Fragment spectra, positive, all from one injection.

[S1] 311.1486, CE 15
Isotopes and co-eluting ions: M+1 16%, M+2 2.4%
107.086 100 C8H11+
105.070 71 C8H9+
129.071 40 C10H9+
145.102 36 C11H13+
163.112 36 C11H15O+
119.086 35 C9H11+
131.086 34 C10H11+
201.127 30 C14H17O+
236.142 30
247.134 29 C15H19O3+
159.117 27 C12H15+
133.102 27 C10H13+
135.116 26 C10H15+
293.138 25 C16H21O5+
147.116 22 C11H15+
142.077 18
205.121 17 C13H17O2+
177.129 17 C12H17O+
145.066 15 C10H9O+
121.102 15 C9H13+
159.081 15 C11H11O+
143.085 14 C11H11+
115.053 14 C9H7+
141.070 14 C11H9+
257.115 14 C16H17O3+
147.081 14 C10H11O+
175.112 14 C12H15O+
187.111 13 C13H15O+
Likely formula C16H22O6 ([M+H]+, ion C16H23O6+). Elutes at 4.5 min.

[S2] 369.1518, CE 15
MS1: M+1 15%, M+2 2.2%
369.153 100 C16H26NaO8+ (precursor)
193.121 77 C10H18NaO2+
194.124 11
199.021 5 C6H8NaO6+
235.132 3
352.149 3
217.029 2
Likely formula C16H26O8 ([M+Na]+, ion C16H26NaO8+). Elutes at 4.8 min.

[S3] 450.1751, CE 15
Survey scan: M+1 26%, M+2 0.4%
274.145 100 C16H20NO3+
189.055 80 C11H9O3+
276.160 30 C16H22NO3+
152.108 18 C9H14NO+
450.174 16 C22H28NO9+ (precursor)
151.099 12
171.043 11 C11H7O2+
105.069 11 C8H9+
115.056 11 C9H7+
123.044 9 C7H7O2+
143.047 8
133.063 8
190.056 7
450.182 7 C22H28NO9+ (precursor)
147.046 7
275.147 6
190.061 6
381.975 6
257.915 6
277.179 5 C17H25O3+
277.139 5
275.155 4
304.758 4
364.271 4
361.185 4
147.041 4
443.905 4
234.141 4
Likely formula C22H27NO9 ([M+H]+, ion C22H28NO9+). Elutes at 5.2 min.
Structure candidates for C22H27NO9 [M+H]+, most likely first: O=C(O)C1OC(Oc2cc(C=CC=CC(=O)N3CCCCC3)ccc2O)C(O)C(O)C1O (0.17); O=C(O)C1OC(Oc2ccc(C=CC=CC(=O)N3CCCCC3)cc2O)C(O)C(O)C1O (in silico) (0.06); none of these (0.77)

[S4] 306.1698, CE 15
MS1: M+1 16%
145.065 100 C10H9O+
115.055 56 C9H7+
163.075 31 C10H11O2+
146.069 17
117.070 15 C9H9+
209.875 14
119.087 12 C9H11+
144.103 11 C7H14NO2+
135.044 11 C8H7O2+
116.063 8
116.057 8
247.097 7 C14H15O4+
129.077 6
250.897 5
160.910 4
165.094 3
Composition C17H24NO4+; not identified further. Elutes at 5.8 min.

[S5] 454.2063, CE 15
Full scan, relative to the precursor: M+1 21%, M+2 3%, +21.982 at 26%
278.175 100 C16H24NO3+
279.178 16
168.138 5 C10H18NO+
131.050 4
149.060 4
277.163 4
260.165 3
193.086 3
Likely formula C22H31NO9 ([M+H]+, ion C22H32NO9+). Class: Organooxygen compounds. Elutes at 5.9 min.
Structure candidates for C22H31NO9 [M+H]+, most likely first: O=C(O)C1OC(Oc2cc(CCCCC(=O)N3CCCCC3)ccc2O)C(O)C(O)C1O (in silico) (0.08); O=C(O)C1OC(Oc2ccc(CCCCC(=O)N3CCCCC3)cc2O)C(O)C(O)C1O (in silico) (0.08); none of these (0.84)

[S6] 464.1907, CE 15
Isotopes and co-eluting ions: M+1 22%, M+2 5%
203.070 100 C12H11O3+
288.159 64 C17H22NO3+
289.164 17
137.060 15 C8H9O2+
204.073 14
143.050 8 C10H7O+
171.045 7 C11H7O2+
115.054 6 C9H7+
175.076 6 C11H11O2+
464.191 6 C23H30NO9+ (precursor)
152.108 4 C9H14NO+
188.046 4
Likely formula C23H29NO9 ([M+H]+, ion C23H30NO9+). Class: Organooxygen compounds. Elutes at 6.0 min.
Structure candidates for C23H29NO9 [M+H]+, most likely first: COc1cc(C=CC=CC(=O)N2CCCCC2)ccc1OC1OC(C(=O)O)C(O)C(O)C1O (in silico) (0.21); COc1ccc(C=CC=CC(=O)N2CCCCC2)cc1OC1OC(C(=O)O)C(O)C(O)C1O (in silico) (0.03); none of these (0.76)

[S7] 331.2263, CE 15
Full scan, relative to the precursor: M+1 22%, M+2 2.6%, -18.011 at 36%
141.071 100 C11H9+
253.196 100 C19H25+
169.103 81 C13H13+
145.101 78 C11H13+
157.102 74 C12H13+
159.117 73 C12H15+
331.227 71 C21H31O3+ (precursor)
173.097 68 C12H13O+
175.112 67 C12H15O+
131.084 66 C10H11+
167.085 60 C13H11+
119.086 58 C9H11+
165.071 53 C13H9+
295.206 51 C21H27O+
156.092 50
105.070 50 C8H9+
271.205 49 C19H27O+
197.137 44
213.129 43 C15H17O+
185.097 43 C13H13O+
182.108 43
143.087 42 C11H11+
133.102 41 C10H13+
117.070 40 C9H9+
181.100 39 C14H13+
128.062 35
142.080 32
227.143 31 C16H19O+
Composition C21H31O3+; not identified further. Elutes at 6.0 min.

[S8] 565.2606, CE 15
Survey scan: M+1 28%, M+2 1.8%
389.229 100 C21H34NaO5+
390.232 24
565.257 21 C27H42NaO11+ (precursor)
199.022 4
Likely formula C27H42O11 ([M+Na]+, ion C27H42NaO11+). Elutes at 6.0 min.
Structure candidates for C27H42O11 [M+Na]+, most likely first: Cortolone-3-glucuronide, CC12CC(OC3OC(C(=O)O)C(O)C(O)C3O)CCC1CCC1C2C(=O)CC2(C)C1CCC2(O)C(O)CO (0.21); CC12CCC(O)CC1CCC1C2C(O)CC2(C)C1CCC2(O)C(=O)COC1OC(C(=O)O)C(O)C(O)C1O (0.11); CC12CCC(OC3OC(C(=O)O)C(O)C(O)C3O)CC1CCC1C2C(O)CC2(C)C1CCC2(O)C(=O)CO (0.08); CC12CC(=O)C(OC3OC(C(=O)O)C(O)C(O)C3O)CC1CCC1C2C(O)CC2(C)C1CCC2(O)CCO (0.05); none of these (0.55)

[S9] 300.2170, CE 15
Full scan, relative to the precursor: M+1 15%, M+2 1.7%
300.216 100 C16H30NO4+ (precursor)
139.112 57 C9H15O+
144.102 45 C7H14NO2+
111.117 19 C8H15+
241.144 18 C13H21O4+
121.101 15 C9H13+
242.146 8
121.104 7
105.070 6 C8H9+
127.025 5
171.065 4 C8H11O4+
103.039 3 C4H7O3+
140.118 3
117.070 3 C9H9+
129.078 3
158.126 2
147.069 2
122.986 2
186.940 2
112.120 2
145.107 2
156.131 2
137.057 2
209.916 2
150.971 2
284.288 2
123.061 2
257.733 2
Composition C16H30NO4+; not identified further. Elutes at 6.2 min.

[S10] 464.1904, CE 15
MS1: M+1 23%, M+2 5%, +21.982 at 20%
288.159 100 C17H22NO3+
203.071 77 C12H11O3+
289.163 17
137.060 13 C8H9O2+
204.073 11
175.075 8 C11H11O2+
143.049 8 C10H7O+
147.082 6 C10H11O+
160.052 5
209.084 4
171.045 4
161.061 3
Likely formula C23H29NO9 ([M+H]+, ion C23H30NO9+). Elutes at 6.2 min.
Structure candidates for C23H29NO9 [M+H]+, most likely first: COc1cc(C=CC=CC(=O)N2CCCCC2)ccc1OC1OC(C(=O)O)C(O)C(O)C1O (in silico) (0.21); COc1ccc(C=CC=CC(=O)N2CCCCC2)cc1OC1OC(C(=O)O)C(O)C(O)C1O (in silico) (0.03); none of these (0.76)

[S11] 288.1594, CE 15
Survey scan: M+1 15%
115.055 100 C9H7+
201.055 80 C12H9O3+
203.071 64 C12H11O3+
143.049 42 C10H7O+
171.044 29 C11H7O2+
137.060 25 C8H9O2+
160.052 18
175.076 13 C11H11O2+
219.038 12
288.159 12 C17H22NO3+ (precursor)
204.073 11
132.058 11
159.045 9 C10H7O2+
116.059 9
208.054 8
111.028 7
161.059 7 C10H9O2+
131.050 6 C9H7O+
188.045 5
173.061 5 C11H9O2+
103.056 5
144.052 5
117.070 4
123.118 3
158.102 3
Composition C17H22NO3+; not identified further. Elutes at 6.4 min.

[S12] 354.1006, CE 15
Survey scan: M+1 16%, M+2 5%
189.055 100 C11H9O3+
274.143 69 C16H20NO3+
115.055 53 C9H7+
123.044 29 C7H7O2+
161.059 27 C10H9O2+
133.066 25 C9H9O+
171.045 24 C11H7O2+
147.046 23
143.050 19 C10H7O+
152.107 17 C9H14NO+
190.058 14
105.071 14 C8H9+
116.060 9
119.050 8 C8H7O+
144.102 7 C7H14NO2+
144.054 5
275.148 5
160.053 5
162.064 5
151.102 4
137.133 4
354.097 3 C16H20NO6S+ (precursor)
Likely formula C16H19NO6S ([M+H]+, ion C16H20NO6S+). Elutes at 6.4 min.
Structure candidates for C16H19NO6S [M+H]+, most likely first: O=C(C=CC=Cc1ccc(O)c(OS(=O)(=O)O)c1)N1CCCCC1 (in silico) (0.08); O=C(C=CC=Cc1ccc(OS(=O)(=O)O)c(O)c1)N1CCCCC1 (in silico) (0.07); none of these (0.85)

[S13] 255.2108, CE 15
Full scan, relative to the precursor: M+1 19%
143.085 100 C11H11+
199.147 91 C15H19+
255.208 66 C19H27+ (precursor)
185.134 60 C14H17+
145.101 59 C11H13+
131.086 55 C10H11+
105.071 54 C8H9+
129.072 53
159.117 43 C12H15+
128.061 34
173.134 34 C13H17+
117.071 28 C9H9+
144.091 25
147.115 25
161.133 23 C12H17+
171.116 23 C13H15+
157.102 22 C12H13+
219.777 21
130.076 21
119.086 18 C9H11+
184.125 17
134.107 16
213.168 14
169.099 12
174.136 12
227.181 11 C17H23+
142.080 11
130.082 10
Composition C19H27+; not identified further. Elutes at 7.1 min.

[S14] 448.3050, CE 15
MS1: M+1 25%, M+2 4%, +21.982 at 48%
309.257 100 C23H33+
145.102 51 C11H13+
355.263 45 C24H35O2+
310.260 29
337.252 28 C24H33O+
199.148 18 C15H19+
319.242 16 C24H31+
213.164 14 C16H21+
356.266 13
448.304 13 C26H42NO5+ (precursor)
159.117 12 C12H15+
430.294 12 C26H40NO4+
149.133 12 C11H17+
201.164 11 C15H21+
105.070 11 C8H9+
147.117 11 C11H15+
215.180 11 C16H23+
338.255 10
119.085 9 C9H11+
227.180 9 C17H23+
157.101 8 C12H13+
412.284 8 C26H38NO3+
185.133 8 C14H17+
131.086 8 C10H11+
171.117 8 C13H15+
133.101 7 C10H13+
107.086 7 C8H11+
143.086 7 C11H11+
Composition C26H42NO5+; not identified further. Elutes at 7.3 min.

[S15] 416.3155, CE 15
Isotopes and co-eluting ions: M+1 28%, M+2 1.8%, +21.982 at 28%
323.272 100 C24H35+
341.284 64 C24H37O+
416.312 56 C26H42NO3+ (precursor)
105.070 56 C8H9+
109.102 48 C8H13+
159.116 45 C12H15+
173.132 43 C13H17+
161.134 42 C12H17+
213.165 40 C16H21+
119.087 37 C9H11+
342.286 36
241.199 35
145.102 34 C11H13+
215.180 32 C16H23+
227.178 31 C17H23+
107.086 25 C8H11+
189.166 24 C14H21+
147.118 24 C11H15+
157.102 23 C12H13+
175.149 23 C13H19+
416.321 23 C26H42NO3+ (precursor)
229.198 22
135.118 22 C10H15+
199.146 21
267.209 20 C20H27+
240.159 16 C13H22NO3+
214.168 16
324.276 16
Composition C26H42NO3+; not identified further. Elutes at 7.5 min.

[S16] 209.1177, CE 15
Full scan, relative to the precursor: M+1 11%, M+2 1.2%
135.045 100 C8H7O2+
153.055 71 C8H9O3+
139.039 42 C7H7O3+
121.029 28 C7H5O2+
136.048 12
209.117 10 C12H17O3+ (precursor)
111.045 6 C6H7O2+
107.049 5 C7H7O+
122.030 5
135.159 5
165.053 5
133.099 5
128.972 4
155.063 4
141.056 4
123.045 4
126.948 4
154.062 4
124.035 3
191.105 3
Composition C12H17O3+; not identified further. Elutes at 7.7 min.

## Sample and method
Mass spectrometer: Waters SYNAPT G2-S
